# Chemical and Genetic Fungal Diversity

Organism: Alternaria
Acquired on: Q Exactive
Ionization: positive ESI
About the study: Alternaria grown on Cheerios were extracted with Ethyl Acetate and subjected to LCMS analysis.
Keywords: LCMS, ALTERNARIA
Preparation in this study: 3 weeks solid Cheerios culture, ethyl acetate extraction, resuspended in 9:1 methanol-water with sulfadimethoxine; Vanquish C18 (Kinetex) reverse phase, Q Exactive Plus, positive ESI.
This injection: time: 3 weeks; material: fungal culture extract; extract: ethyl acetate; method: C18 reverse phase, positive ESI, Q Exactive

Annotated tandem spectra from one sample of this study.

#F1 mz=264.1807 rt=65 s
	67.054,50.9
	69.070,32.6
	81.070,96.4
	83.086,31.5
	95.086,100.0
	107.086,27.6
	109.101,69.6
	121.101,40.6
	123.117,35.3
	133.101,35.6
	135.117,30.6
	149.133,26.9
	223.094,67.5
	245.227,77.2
The ion is C12H26NO5+. This ion alone may not settle the call.

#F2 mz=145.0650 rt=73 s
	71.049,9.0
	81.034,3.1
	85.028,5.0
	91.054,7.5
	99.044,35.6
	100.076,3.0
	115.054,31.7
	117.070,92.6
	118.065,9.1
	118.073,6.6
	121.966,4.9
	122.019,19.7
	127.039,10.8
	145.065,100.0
The ion is C10H9O+.

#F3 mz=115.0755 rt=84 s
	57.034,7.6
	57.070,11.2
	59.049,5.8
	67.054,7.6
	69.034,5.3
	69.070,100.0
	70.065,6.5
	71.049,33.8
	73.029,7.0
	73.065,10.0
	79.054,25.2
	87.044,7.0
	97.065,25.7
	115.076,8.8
Fragments: 97.065 C6H9O+, 71.049 C4H7O+, 69.070 C5H9+. Level 3: related to the [M+H]+ ion of Mevalolactone, CC1(O)CCOC(=O)C1, with -O (-15.9949 Da). Ion C6H11O2+, neutral C6H10O2. Reads as one oxygen fewer (a deoxy form). Treat the relationship as a lead only.

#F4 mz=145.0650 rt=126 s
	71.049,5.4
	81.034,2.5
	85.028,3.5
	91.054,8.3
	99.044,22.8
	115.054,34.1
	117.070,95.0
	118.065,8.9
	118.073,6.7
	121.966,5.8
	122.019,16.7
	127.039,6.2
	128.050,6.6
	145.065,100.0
The ion is C10H9O+.

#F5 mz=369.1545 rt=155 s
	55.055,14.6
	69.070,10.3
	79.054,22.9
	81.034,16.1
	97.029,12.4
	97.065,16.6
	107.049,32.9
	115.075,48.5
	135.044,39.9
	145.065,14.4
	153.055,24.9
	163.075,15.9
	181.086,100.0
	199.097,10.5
Assigned ions: 181.086 C10H13O3+, 153.055 C8H9O3+, 135.044 C8H7O2+, 115.075 C6H11O2+, 107.049 C7H7O+, 79.054 C6H7+. C18H25O8+; most likely C18H24O8 as [M+H]+. No structure assigned.

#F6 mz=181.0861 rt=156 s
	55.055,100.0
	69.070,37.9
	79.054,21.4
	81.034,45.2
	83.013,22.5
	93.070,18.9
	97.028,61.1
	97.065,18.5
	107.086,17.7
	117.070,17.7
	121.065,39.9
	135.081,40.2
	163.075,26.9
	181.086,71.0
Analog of 4-tert-Butylcatechol (CC(C)(C)c1ccc(O)c(O)c1); mass difference +13.9793, +O -H2. Likely C10H12O3, observed as [M+H]+. The scaffold is a hypothesis. May be an in-source fragment of F5.

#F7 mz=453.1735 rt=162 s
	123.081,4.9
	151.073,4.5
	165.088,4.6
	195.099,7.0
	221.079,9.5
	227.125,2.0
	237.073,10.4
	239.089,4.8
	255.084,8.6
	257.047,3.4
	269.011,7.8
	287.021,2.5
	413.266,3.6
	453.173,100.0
Fragment formulas: 255.084 C10H16NaO6+, 239.089 C10H16NaO5+, 237.073 C10H14NaO5+, 221.079 C10H14NaO4+, 195.099 C9H16NaO3+, 123.081 C8H11O+. The ion is C20H30NaO10+.

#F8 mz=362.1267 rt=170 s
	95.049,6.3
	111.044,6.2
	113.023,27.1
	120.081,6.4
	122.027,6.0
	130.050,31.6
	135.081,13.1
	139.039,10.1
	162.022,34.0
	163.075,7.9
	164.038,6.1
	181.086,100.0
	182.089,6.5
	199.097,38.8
The ion is C15H24NO7S+.
